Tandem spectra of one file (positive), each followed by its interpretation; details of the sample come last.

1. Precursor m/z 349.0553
[69.034,149] = C4H5O+,[79.019,64] = C5H3O+,[97.029,340] = C5H5O2+,[125.024,417] = C6H5O3+,[141.055,270],[153.018,404] = C7H5O4+,[167.034,153] = C8H7O4+,[171.029,85] = C7H7O5+,[181.013,109] = C8H5O5+,[201.055,93] = C12H9O3+,[209.008,122] = C9H5O6+,[229.050,305] = C13H9O4+,[242.021,76],[257.045,239] = C14H9O5+ (loss of C2H4O4),[285.039,999] = C15H9O6+ (loss of CH2O2 + H2O),[303.050,71] = C15H11O7+ (loss of CH2O2),[317.029,71] = C15H9O8+ (loss of CH4O),[331.045,542] = C16H11O8+ (loss of H2O)
Result: Likely formula C16H12O9 ([M+H]+, ion C16H13O9+). Confidence 0.97. CE 27.5.

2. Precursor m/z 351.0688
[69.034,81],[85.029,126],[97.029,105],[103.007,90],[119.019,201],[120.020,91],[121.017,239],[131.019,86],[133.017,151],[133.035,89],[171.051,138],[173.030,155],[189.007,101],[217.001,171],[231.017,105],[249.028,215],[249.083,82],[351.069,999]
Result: No annotation. CE 27.5.

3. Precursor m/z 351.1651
[55.055,139] = C4H7+,[69.034,160] = C4H5O+,[71.050,284] = C4H7O+,[73.066,999] = C4H9O+,[81.034,67] = C5H5O+,[83.050,89] = C5H7O+,[85.029,289] = C4H5O2+,[89.060,131] = C4H9O2+,[97.029,223] = C5H5O2+,[99.045,62] = C5H7O2+,[109.029,61] = C6H5O2+,[117.055,171] = C5H9O3+,[127.039,128] = C6H7O3+,[145.050,54] = C6H9O4+,[173.081,60] = C8H13O4+,[188.038,54],[189.041,65],[333.154,59]
Result: Ion formula C15H27O9+; adduct and structure open. Confidence 0.99. CE 27.5.

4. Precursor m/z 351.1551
[200.095,75] = C12H12N2O+•,[201.102,79] = C12H13N2O+,[213.102,87] = C13H13N2O+,[214.110,58] = C13H14N2O+•,[215.118,206] = C13H15N2O+,[219.113,102] = C12H15N2O2+,[241.133,47] = C15H17N2O+,[242.105,117] = C14H14N2O2+•,[256.122,41] = C15H16N2O2+•,[259.108,34] = C14H15N2O3+ (loss of C3H8O3),[260.116,47] = C14H16N2O3+•,[269.128,49],[277.118,35] = C14H17N2O4+ (loss of C3H6O2),[297.124,75] = C17H17N2O3+ (loss of 3 H2O),[300.110,35] = C16H16N2O4+•,[315.134,175] = C17H19N2O4+ (loss of 2 H2O),[333.144,191] = C17H21N2O5+ (loss of H2O),[351.155,999] = precursor
Result: Likely formula C17H22N2O6 ([M+H]+, ion C17H23N2O6+). Confidence 0.80. CE 27.5.

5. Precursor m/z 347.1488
[85.065,190] = C5H9O+,[91.055,212] = C7H7+,[121.065,210] = C8H9O+,[131.086,680] = C10H11+,[145.101,403] = C11H13+,[149.060,292] = C9H9O2+,[151.075,191] = C9H11O2+,[153.070,283] = C12H9+,[181.065,339] = C13H9O+,[191.107,268] = C12H15O2+,[197.060,178] = C13H9O2+,[211.076,191] = C14H11O2+,[213.091,254] = C14H13O2+,[241.086,285] = C15H13O3+,[258.089,700] = C15H14O4+•,[272.104,999] = C16H16O4+•,[273.112,430] = C16H17O4+ (loss of C3H6O2),[301.126,176]
Result: Ion formula C19H23O6+; adduct and structure open. Confidence 0.97. CE 27.5.

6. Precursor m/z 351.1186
[213.102,109] = C13H13N2O+,[215.118,164] = C13H15N2O+,[219.113,93] = C12H15N2O2+,[227.082,74] = C13H11N2O2+,[241.097,169] = C14H13N2O2+,[242.106,69],[245.092,83] = C13H13N2O3+,[255.076,131] = C14H11N2O3+ (loss of C2H8O4),[259.108,75] = C14H15N2O3+ (loss of C2H4O4),[269.093,121] = C15H13N2O3+ (loss of CH6O4),[273.087,102] = C14H13N2O4+ (loss of C2H6O3),[287.104,139] = C15H15N2O4+ (loss of CH2O2 + H2O),[297.087,132] = C16H13N2O4+ (loss of 3 H2O),[315.097,454] = C16H15N2O5+ (loss of 2 H2O),[315.134,142],[333.108,999] = C16H17N2O6+ (loss of H2O),[333.145,131],[351.118,827] = precursor
Result: Likely formula C16H18N2O7 ([M+H]+, ion C16H19N2O7+). Confidence 0.84. CE 27.5.

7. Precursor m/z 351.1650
[55.055,133] = C4H7+,[69.034,162] = C4H5O+,[71.050,279] = C4H7O+,[73.066,999] = C4H9O+,[81.034,112] = C5H5O+,[83.050,81] = C5H7O+,[85.029,310] = C4H5O2+,[89.060,84] = C4H9O2+,[97.029,252] = C5H5O2+,[99.045,74] = C5H7O2+,[109.029,78] = C6H5O2+,[117.055,178] = C5H9O3+,[127.039,142] = C6H7O3+,[145.050,63] = C6H9O4+,[173.081,61] = C8H13O4+,[251.112,68] = C10H19O7+,[315.098,107],[333.108,164]
Result: Ion formula C15H27O9+; adduct and structure open. Confidence 0.99. CE 27.5.

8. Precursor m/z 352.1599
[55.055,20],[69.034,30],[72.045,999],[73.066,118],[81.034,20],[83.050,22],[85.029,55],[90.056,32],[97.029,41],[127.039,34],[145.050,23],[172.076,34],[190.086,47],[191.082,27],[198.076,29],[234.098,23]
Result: No annotation. CE 27.5.

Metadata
Species named by the depositors: Syzygium hancei
Acquired on: Q Exactive
Data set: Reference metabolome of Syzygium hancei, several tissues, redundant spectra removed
